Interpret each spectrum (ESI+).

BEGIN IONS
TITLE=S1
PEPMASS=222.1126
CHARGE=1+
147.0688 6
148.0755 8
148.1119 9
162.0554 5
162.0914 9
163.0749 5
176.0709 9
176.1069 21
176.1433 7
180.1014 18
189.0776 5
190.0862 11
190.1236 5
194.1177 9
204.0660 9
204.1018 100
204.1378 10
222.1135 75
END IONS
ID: Likely formula C12H15NO3 ([M+H]+, ion C12H16NO3+). (p = 0.90). RT 2.2 min.
Annotated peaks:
148.0755 C9H10NO+ (loss of C3H6O2)
148.1119 C10H14N+ (loss of C2H2O3)
162.0554 C9H8NO2+ (loss of C3H8O)
162.0914 C10H12NO+ (loss of C2H4O2)
163.0749 C10H11O2+ (loss of C2H5NO)
176.0709 C10H10NO2+ (loss of C2H6O)
176.1069 C11H14NO+ (loss of CH2O2)
190.0862 C11H12NO2+ (loss of CH4O)
194.1177 C11H16NO2+ (loss of CO)
204.1018 C12H14NO2+ (loss of H2O)
222.1135 C12H16NO3+ (precursor)

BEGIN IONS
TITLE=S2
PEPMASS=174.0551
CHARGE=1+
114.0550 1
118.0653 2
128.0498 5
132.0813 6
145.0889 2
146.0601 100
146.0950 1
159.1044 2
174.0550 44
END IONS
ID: Ion formula C10H8NO2+; adduct and structure open. (p = 1.00). RT 2.2 min.
Annotated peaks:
128.0498 C9H6N+ (loss of CH2O2)
146.0601 C9H8NO+ (loss of CO)
174.0550 C10H8NO2+ (precursor)

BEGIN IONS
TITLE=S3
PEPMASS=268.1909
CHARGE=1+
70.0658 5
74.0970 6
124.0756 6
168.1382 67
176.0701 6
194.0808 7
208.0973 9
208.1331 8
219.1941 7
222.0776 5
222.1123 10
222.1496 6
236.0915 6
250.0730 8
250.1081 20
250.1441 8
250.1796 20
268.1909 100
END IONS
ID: Ion formula C15H26NO3+; adduct and structure open. (p = 1.00). RT 2.2 min.
Annotated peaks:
70.0658 C4H8N+
74.0970 C4H12N+
124.0756 C7H10NO+
168.1382 C10H18NO+
208.1331 C12H18NO2+ (loss of C3H8O)
222.1496 C13H20NO2+ (loss of C2H6O)
268.1909 C15H26NO3+ (precursor)

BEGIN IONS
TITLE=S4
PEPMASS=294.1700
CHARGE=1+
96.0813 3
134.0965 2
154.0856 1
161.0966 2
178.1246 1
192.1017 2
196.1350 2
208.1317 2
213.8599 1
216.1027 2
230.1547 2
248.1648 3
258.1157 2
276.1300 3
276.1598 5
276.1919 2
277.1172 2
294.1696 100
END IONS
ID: Ion formula C16H24NO4+; adduct and structure open. (p = 0.98). RT 1.7 min.
Annotated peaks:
96.0813 C6H10N+
134.0965 C9H12N+
161.0966 C11H13O+
192.1017 C11H14NO2+
216.1027 C13H14NO2+ (loss of C3H10O2)
230.1547 C15H20NO+ (loss of CH2O2 + H2O)
248.1648 C15H22NO2+ (loss of CH2O2)
276.1598 C16H22NO3+ (loss of H2O)
294.1696 C16H24NO4+ (precursor)

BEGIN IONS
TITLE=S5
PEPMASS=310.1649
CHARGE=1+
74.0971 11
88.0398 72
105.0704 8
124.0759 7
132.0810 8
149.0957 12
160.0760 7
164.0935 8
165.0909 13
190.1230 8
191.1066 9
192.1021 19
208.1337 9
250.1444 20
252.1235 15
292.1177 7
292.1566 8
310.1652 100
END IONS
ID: Ion formula C16H24NO5+; adduct and structure open. (p = 1.00). RT 2.0 min.
Annotated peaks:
74.0971 C4H12N+
88.0398 C3H6NO2+
105.0704 C8H9+
124.0759 C7H10NO+
132.0810 C9H10N+
149.0957 C10H13O+
160.0760 C10H10NO+
165.0909 C10H13O2+
190.1230 C12H16NO+
191.1066 C12H15O2+
192.1021 C11H14NO2+
208.1337 C12H18NO2+
250.1444 C14H20NO3+ (loss of C2H4O2)
252.1235 C13H18NO4+ (loss of C3H6O)
310.1652 C16H24NO5+ (precursor)

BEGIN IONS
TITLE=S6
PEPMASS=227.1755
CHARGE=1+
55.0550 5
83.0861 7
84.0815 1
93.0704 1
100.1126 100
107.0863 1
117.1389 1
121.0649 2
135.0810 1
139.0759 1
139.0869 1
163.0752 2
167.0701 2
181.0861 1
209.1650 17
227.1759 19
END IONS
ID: Ion formula C12H23N2O2+; adduct and structure open. (p = 1.00). RT 2.2 min.
Annotated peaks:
55.0550 C4H7+
83.0861 C6H11+
100.1126 C6H14N+
209.1650 C12H21N2O+ (loss of H2O)
227.1759 C12H23N2O2+ (precursor)

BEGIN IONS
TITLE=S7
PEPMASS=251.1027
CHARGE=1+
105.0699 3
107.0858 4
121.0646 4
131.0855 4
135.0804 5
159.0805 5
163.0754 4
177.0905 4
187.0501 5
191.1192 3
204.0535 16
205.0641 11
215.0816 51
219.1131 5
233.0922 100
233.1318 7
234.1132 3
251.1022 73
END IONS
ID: Ion formula C12H15N2O4+; adduct and structure open. (p = 0.98). RT 2.0 min.
Annotated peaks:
107.0858 C8H11+
135.0804 C9H11O+
159.0805 C11H11O+ (loss of CH4N2O3)
187.0501 C10H7N2O2+ (loss of C2H8O2)
204.0535 C10H8N2O3+•
215.0816 C12H11N2O2+ (loss of 2 H2O)
233.0922 C12H13N2O3+ (loss of H2O)
251.1022 C12H15N2O4+ (precursor)

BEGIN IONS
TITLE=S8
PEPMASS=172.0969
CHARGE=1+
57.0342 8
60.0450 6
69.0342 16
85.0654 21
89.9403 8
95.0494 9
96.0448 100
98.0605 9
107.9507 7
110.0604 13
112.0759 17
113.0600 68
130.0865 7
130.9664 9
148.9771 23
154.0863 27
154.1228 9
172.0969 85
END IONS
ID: Ion formula C8H14NO3+; adduct and structure open. (p = 0.99). RT 1.6 min.
Annotated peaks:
57.0342 C3H5O+
60.0450 C2H6NO+
69.0342 C4H5O+
85.0654 C5H9O+ (loss of C3H5NO2)
95.0494 C6H7O+ (loss of C2H7NO2)
96.0448 C5H6NO+ (loss of C3H8O2)
98.0605 C5H8NO+ (loss of C3H6O2)
110.0604 C6H8NO+ (loss of C2H6O2)
112.0759 C6H10NO+ (loss of C2H4O2)
113.0600 C6H9O2+ (loss of C2H5NO)
130.0865 C6H12NO2+ (loss of C2H2O)
154.0863 C8H12NO2+ (loss of H2O)
172.0969 C8H14NO3+ (precursor)

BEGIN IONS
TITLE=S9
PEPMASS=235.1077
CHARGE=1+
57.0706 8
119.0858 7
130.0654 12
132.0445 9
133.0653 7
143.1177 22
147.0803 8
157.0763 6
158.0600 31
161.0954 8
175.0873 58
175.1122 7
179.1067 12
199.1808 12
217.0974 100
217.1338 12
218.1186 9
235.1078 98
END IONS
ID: Ion formula C12H15N2O3+; adduct and structure open. (p = 1.00). RT 1.7 min.
Annotated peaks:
57.0706 C4H9+
119.0858 C9H11+
130.0654 C9H8N+
132.0445 C8H6NO+
133.0653 C9H9O+
147.0803 C10H11O+ (loss of C2H4N2O2)
157.0763 C10H9N2+ (loss of C2H6O3)
158.0600 C10H8NO+ (loss of C2H7NO2)
175.0873 C10H11N2O+ (loss of C2H4O2)
179.1067 C11H15O2+ (loss of CN2O)
217.0974 C12H13N2O2+ (loss of H2O)
235.1078 C12H15N2O3+ (precursor)

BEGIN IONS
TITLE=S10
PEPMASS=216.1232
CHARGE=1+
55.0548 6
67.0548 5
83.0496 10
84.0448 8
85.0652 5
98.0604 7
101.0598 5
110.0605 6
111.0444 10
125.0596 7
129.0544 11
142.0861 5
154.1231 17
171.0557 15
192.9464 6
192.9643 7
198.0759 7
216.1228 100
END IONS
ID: Ion formula C10H18NO4+; adduct and structure open. (p = 0.99). RT 1.7 min.
Annotated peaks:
55.0548 C4H7+
67.0548 C5H7+
83.0496 C5H7O+
84.0448 C4H6NO+
85.0652 C5H9O+
98.0604 C5H8NO+
101.0598 C5H9O2+
110.0605 C6H8NO+
111.0444 C6H7O2+
125.0596 C7H9O2+ (loss of C3H9NO2)
129.0544 C6H9O3+ (loss of C4H9NO)
142.0861 C7H12NO2+ (loss of C3H6O2)
154.1231 C9H16NO+ (loss of CH2O3)
216.1228 C10H18NO4+ (precursor)

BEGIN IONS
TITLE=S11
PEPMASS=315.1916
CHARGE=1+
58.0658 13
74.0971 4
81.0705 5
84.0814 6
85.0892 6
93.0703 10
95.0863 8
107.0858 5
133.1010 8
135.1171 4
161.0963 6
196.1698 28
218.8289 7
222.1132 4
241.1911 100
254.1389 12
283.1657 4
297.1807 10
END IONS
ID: C15H27N2O5+ fits the precursor and fragments; [M+H]+ of C15H26N2O5. Structure not assigned. RT 1.9 min.
Annotated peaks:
58.0658 C3H8N+
74.0971 C4H12N+
81.0705 C6H9+
84.0814 C5H10N+
93.0703 C7H9+
95.0863 C7H11+
107.0858 C8H11+
133.1010 C10H13+
135.1171 C10H15+
161.0963 C11H13O+
196.1698 C12H22NO+
222.1132 C12H16NO3+ (loss of C3H11NO2)
241.1911 C13H25N2O2+ (loss of C2H2O3)
254.1389 C13H20NO4+ (loss of C2H7NO)

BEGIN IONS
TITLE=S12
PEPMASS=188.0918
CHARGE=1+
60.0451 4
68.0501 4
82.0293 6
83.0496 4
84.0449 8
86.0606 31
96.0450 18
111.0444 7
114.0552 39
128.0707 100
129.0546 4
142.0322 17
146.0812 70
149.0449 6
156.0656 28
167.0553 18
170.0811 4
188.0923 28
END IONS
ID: Ion formula C8H14NO4+; adduct and structure open. Likely class: Organooxygen compounds. (p = 1.00). RT 2.1 min.
Annotated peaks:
68.0501 C4H6N+
82.0293 C4H4NO+
84.0449 C4H6NO+
86.0606 C4H8NO+
96.0450 C5H6NO+ (loss of C3H8O3)
111.0444 C6H7O2+ (loss of C2H7NO2)
114.0552 C5H8NO2+ (loss of C3H6O2)
128.0707 C6H10NO2+ (loss of C2H4O2)
129.0546 C6H9O3+ (loss of C2H5NO)
146.0812 C6H12NO3+ (loss of C2H2O)
156.0656 C7H10NO3+ (loss of CH4O)
170.0811 C8H12NO3+ (loss of H2O)
188.0923 C8H14NO4+ (precursor)

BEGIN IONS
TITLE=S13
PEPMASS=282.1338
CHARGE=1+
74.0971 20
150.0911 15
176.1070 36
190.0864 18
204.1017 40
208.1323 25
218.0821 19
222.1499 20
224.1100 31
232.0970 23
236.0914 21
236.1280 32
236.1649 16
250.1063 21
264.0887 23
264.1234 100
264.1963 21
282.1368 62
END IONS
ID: Likely formula C14H19NO5 ([M+H]+, ion C14H20NO5+). (p = 0.90). RT 1.9 min.
Annotated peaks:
74.0971 C4H12N+
150.0911 C9H12NO+
176.1070 C11H14NO+
190.0864 C11H12NO2+ (loss of C3H8O3)
204.1017 C12H14NO2+ (loss of C2H6O3)
218.0821 C12H12NO3+ (loss of C2H8O2)
232.0970 C13H14NO3+ (loss of CH6O2)
236.0914 C12H14NO4+ (loss of C2H6O)
236.1280 C13H18NO3+ (loss of CH2O2)
264.1234 C14H18NO4+ (loss of H2O)
282.1368 C14H20NO5+ (precursor)

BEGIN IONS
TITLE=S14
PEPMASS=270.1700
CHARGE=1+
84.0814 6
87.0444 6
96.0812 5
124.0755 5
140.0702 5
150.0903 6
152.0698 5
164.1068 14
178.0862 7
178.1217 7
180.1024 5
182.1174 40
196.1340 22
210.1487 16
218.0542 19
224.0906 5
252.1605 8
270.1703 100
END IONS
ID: Ion formula C14H24NO4+; adduct and structure open. (p = 0.91). RT 1.8 min.
Annotated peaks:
84.0814 C5H10N+
87.0444 C4H7O2+
96.0812 C6H10N+
124.0755 C7H10NO+
140.0702 C7H10NO2+
164.1068 C10H14NO+
180.1024 C10H14NO2+ (loss of C4H10O2)
182.1174 C10H16NO2+ (loss of C4H8O2)
196.1340 C11H18NO2+ (loss of C3H6O2)
210.1487 C12H20NO2+ (loss of C2H4O2)
252.1605 C14H22NO3+ (loss of H2O)
270.1703 C14H24NO4+ (precursor)

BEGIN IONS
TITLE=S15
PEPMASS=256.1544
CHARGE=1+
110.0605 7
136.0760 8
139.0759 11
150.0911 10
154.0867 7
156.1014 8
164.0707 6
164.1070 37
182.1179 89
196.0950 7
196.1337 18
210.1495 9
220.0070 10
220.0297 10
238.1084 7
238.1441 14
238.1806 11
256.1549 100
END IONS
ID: Ion formula C13H22NO4+; adduct and structure open. (p = 0.99). RT 1.6 min.
Annotated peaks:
110.0605 C6H8NO+
136.0760 C8H10NO+
139.0759 C8H11O2+
150.0911 C9H12NO+
154.0867 C8H12NO2+
156.1014 C8H14NO2+
164.1070 C10H14NO+ (loss of C3H8O3)
182.1179 C10H16NO2+ (loss of C3H6O2)
196.1337 C11H18NO2+ (loss of C2H4O2)
210.1495 C12H20NO2+ (loss of CH2O2)
238.1441 C13H20NO3+ (loss of H2O)
256.1549 C13H22NO4+ (precursor)

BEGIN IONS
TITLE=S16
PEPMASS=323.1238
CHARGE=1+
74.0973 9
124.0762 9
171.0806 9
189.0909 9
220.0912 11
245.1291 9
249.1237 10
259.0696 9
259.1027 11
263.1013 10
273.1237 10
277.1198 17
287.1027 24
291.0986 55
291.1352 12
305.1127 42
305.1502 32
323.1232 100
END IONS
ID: Ion formula C15H19N2O6+; adduct and structure open. (p = 0.99). RT 2.0 min.
Annotated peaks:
74.0973 C4H12N+
124.0762 C7H10NO+
171.0806 C12H11O+
189.0909 C12H13O2+
245.1291 C14H17N2O2+ (loss of CH2O4)
249.1237 C13H17N2O3+ (loss of C2H2O3)
277.1198 C14H17N2O4+ (loss of CH2O2)
287.1027 C15H15N2O4+ (loss of 2 H2O)
291.0986 C14H15N2O5+ (loss of CH4O)
323.1232 C15H19N2O6+ (precursor)

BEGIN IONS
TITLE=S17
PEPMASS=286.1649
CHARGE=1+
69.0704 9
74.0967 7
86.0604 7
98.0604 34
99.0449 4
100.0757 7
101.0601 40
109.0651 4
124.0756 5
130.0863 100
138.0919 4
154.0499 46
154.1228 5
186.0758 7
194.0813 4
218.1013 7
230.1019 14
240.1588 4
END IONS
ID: Ion formula C14H24NO5+; adduct and structure open. (p = 0.97). RT 2.1 min.
Annotated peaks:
69.0704 C5H9+
74.0967 C4H12N+
86.0604 C4H8NO+
98.0604 C5H8NO+
99.0449 C5H7O2+
100.0757 C5H10NO+
101.0601 C5H9O2+
109.0651 C7H9O+
124.0756 C7H10NO+
130.0863 C6H12NO2+
154.0499 C7H8NO3+
154.1228 C9H16NO+
186.0758 C8H12NO4+

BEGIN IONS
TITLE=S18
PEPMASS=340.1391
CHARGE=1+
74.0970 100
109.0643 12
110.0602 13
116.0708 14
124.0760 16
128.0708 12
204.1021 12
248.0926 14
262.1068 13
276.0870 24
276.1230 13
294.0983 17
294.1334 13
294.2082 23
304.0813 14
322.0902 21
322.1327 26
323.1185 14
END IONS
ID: Ion formula C16H22NO7+; adduct and structure open. (p = 0.96). RT 2.0 min.
Annotated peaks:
74.0970 C4H12N+
109.0643 C7H9O+
110.0602 C6H8NO+
116.0708 C5H10NO2+
124.0760 C7H10NO+
128.0708 C6H10NO2+
204.1021 C12H14NO2+
248.0926 C13H14NO4+ (loss of C3H8O3)
276.0870 C14H14NO5+ (loss of C2H8O2)
276.1230 C15H18NO4+ (loss of CH2O2 + H2O)
294.0983 C14H16NO6+ (loss of C2H6O)

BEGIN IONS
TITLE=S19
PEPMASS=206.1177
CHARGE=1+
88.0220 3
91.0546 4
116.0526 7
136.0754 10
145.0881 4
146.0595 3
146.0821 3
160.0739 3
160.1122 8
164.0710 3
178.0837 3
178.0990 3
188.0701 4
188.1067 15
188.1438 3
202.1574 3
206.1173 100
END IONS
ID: Ion formula C12H16NO2+; adduct and structure open. (p = 0.97). RT 1.6 min.
Annotated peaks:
91.0546 C7H7+
136.0754 C8H10NO+ (loss of C4H6O)
145.0881 C10H11N+•
146.0595 C9H8NO+ (loss of C3H8O)
160.1122 C11H14N+ (loss of CH2O2)
164.0710 C9H10NO2+ (loss of C3H6)
178.0990 C11H14O2+•
188.1067 C12H14NO+ (loss of H2O)
206.1173 C12H16NO2+ (precursor)

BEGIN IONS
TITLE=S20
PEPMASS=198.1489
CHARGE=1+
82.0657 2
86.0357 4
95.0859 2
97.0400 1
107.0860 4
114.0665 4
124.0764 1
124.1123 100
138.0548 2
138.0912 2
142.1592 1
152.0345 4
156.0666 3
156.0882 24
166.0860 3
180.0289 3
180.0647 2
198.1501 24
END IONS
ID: Ion formula C11H20NO2+; adduct and structure open. (p = 0.95). RT 2.2 min.
Annotated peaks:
124.1123 C8H14N+ (loss of C3H6O2)
198.1501 C11H20NO2+ (precursor)

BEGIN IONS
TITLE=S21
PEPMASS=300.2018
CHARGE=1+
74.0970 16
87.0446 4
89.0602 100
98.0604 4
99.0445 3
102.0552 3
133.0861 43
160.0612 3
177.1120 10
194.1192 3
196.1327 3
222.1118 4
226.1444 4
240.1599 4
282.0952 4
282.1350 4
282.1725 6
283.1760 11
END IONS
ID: Best structure, with high confidence: Hexaethylene glycol, OCCOCCOCCOCCOCCOCCO (C12H26O7, [M+NH4]+). Likely class: Organooxygen compounds. (p = 0.90). RT 2.1 min.
Candidates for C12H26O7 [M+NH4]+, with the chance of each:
Hexaethylene glycol, OCCOCCOCCOCCOCCOCCO: 90%
other: 10%
Annotated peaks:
87.0446 C4H7O2+
89.0602 C4H9O2+ (*CCOCCO)
133.0861 C6H13O3+ (*CCOCCOCCO)
283.1760 C12H27O7+ (loss of NH3)

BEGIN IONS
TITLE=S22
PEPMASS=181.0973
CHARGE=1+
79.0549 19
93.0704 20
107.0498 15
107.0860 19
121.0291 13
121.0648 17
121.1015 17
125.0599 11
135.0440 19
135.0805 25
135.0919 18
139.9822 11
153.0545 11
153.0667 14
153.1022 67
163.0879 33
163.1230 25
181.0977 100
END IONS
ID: Ion formula C9H13N2O2+; adduct and structure open. (p = 0.96). RT 1.6 min.
Annotated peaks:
79.0549 C6H7+
93.0704 C7H9+ (loss of C2H4N2O2)
107.0498 C7H7O+ (loss of C2H6N2O)
107.0860 C8H11+ (loss of CH2N2O2)
121.0291 C7H5O2+ (loss of C2H8N2)
121.0648 C8H9O+ (loss of CH4N2O)
125.0599 C7H9O2+ (loss of C2H4N2)
135.0440 C8H7O2+ (loss of CH6N2)
135.0919 C8H11N2+ (loss of CH2O2)
153.0667 C7H9N2O2+ (loss of C2H4)
153.1022 C8H13N2O+ (loss of CO)
163.0879 C9H11N2O+ (loss of H2O)
181.0977 C9H13N2O2+ (precursor)

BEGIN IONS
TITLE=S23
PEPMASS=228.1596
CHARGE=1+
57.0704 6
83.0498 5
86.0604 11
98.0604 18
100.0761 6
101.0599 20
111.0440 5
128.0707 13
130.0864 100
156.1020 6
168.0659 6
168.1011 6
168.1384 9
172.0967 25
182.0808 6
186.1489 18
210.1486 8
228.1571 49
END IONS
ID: Likely formula C12H21NO3 ([M+H]+, ion C12H22NO3+). (p = 0.79). RT 1.6 min.
Annotated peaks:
57.0704 C4H9+
83.0498 C5H7O+
86.0604 C4H8NO+
98.0604 C5H8NO+
100.0761 C5H10NO+
101.0599 C5H9O2+
111.0440 C6H7O2+
128.0707 C6H10NO2+
130.0864 C6H12NO2+ (loss of C6H10O)
156.1020 C8H14NO2+ (loss of C4H8O)
168.1384 C10H18NO+ (loss of C2H4O2)
172.0967 C8H14NO3+ (loss of C4H8)
186.1489 C10H20NO2+ (loss of C2H2O)
210.1486 C12H20NO2+ (loss of H2O)

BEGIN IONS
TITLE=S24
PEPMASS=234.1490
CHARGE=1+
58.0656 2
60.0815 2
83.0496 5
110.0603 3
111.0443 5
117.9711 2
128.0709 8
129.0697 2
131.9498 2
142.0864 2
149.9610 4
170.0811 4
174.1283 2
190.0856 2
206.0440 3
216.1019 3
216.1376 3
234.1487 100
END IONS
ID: Ion formula C14H20NO2+; adduct and structure open. (p = 0.99). RT 1.7 min.
Annotated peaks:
58.0656 C3H8N+
60.0815 C3H10N+
83.0496 C5H7O+
110.0603 C6H8NO+
111.0443 C6H7O2+
128.0709 C6H10NO2+
129.0697 C10H9+
142.0864 C7H12NO2+ (loss of C7H8)
174.1283 C12H16N+ (loss of C2H4O2)
234.1487 C14H20NO2+ (precursor)

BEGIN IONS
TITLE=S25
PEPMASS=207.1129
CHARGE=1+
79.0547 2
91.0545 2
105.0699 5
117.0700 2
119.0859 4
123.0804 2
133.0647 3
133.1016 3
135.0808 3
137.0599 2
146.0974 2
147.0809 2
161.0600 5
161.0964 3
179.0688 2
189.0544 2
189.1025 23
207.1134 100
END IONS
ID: Ion formula C11H15N2O2+; adduct and structure open. (p = 0.98). RT 1.9 min.
Annotated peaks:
79.0547 C6H7+
91.0545 C7H7+
105.0699 C8H9+
117.0700 C9H9+ (loss of C2H6N2O2)
119.0859 C9H11+ (loss of C2H4N2O2)
123.0804 C8H11O+ (loss of C3H4N2O)
133.0647 C9H9O+ (loss of C2H6N2O)
133.1016 C10H13+ (loss of CH2N2O2)
135.0808 C9H11O+ (loss of C2H4N2O)
137.0599 C8H9O2+ (loss of C3H6N2)
146.0974 C10H12N+ (loss of CH3NO2)
147.0809 C10H11O+ (loss of CH4N2O)
161.0600 C10H9O2+ (loss of CH6N2)
189.1025 C11H13N2O+ (loss of H2O)
207.1134 C11H15N2O2+ (precursor)

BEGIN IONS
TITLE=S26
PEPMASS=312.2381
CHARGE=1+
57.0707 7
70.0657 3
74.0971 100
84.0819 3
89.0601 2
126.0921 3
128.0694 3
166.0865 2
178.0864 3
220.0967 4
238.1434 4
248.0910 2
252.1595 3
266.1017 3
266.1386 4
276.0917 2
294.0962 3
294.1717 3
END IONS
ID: No annotation. RT 1.6 min.

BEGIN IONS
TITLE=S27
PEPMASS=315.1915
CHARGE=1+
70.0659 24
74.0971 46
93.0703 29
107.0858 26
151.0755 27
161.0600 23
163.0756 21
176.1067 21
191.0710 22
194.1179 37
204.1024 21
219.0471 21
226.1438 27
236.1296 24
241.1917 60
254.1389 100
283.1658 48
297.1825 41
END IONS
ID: Not annotated. RT 2.0 min.

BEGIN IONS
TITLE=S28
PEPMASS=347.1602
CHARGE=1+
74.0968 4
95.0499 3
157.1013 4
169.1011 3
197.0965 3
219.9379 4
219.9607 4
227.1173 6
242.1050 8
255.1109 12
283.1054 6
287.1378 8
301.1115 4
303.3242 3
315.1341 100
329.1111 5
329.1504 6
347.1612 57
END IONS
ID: Likely formula C18H22N2O5 ([M+H]+, ion C18H23N2O5+). (p = 0.90). RT 2.1 min.
Annotated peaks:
74.0968 C4H12N+
255.1109 C12H17NO5+•
315.1341 C17H19N2O4+ (loss of CH4O)
329.1504 C18H21N2O4+ (loss of H2O)
347.1612 C18H23N2O5+ (precursor)

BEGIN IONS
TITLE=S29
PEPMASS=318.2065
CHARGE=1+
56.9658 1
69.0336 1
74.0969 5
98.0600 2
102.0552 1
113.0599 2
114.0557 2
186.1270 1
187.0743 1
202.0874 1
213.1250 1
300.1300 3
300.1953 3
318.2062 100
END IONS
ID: Ion formula C19H28NO3+; adduct and structure open. (p = 0.95). RT 1.9 min.
Annotated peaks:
69.0336 C4H5O+
74.0969 C4H12N+
98.0600 C5H8NO+
102.0552 C4H8NO2+
113.0599 C6H9O2+
114.0557 C5H8NO2+
202.0874 C12H12NO2+
318.2062 C19H28NO3+ (precursor)

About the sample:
Source given for the study: environmental samples
MS platform: Q Exactive HF
Preparation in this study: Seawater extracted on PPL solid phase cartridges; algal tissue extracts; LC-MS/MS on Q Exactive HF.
Material: seawater dissolved organic matter
Extract: PPL solid phase extraction
Water position: Mid_water
Setting: kelp forest site 1
Study: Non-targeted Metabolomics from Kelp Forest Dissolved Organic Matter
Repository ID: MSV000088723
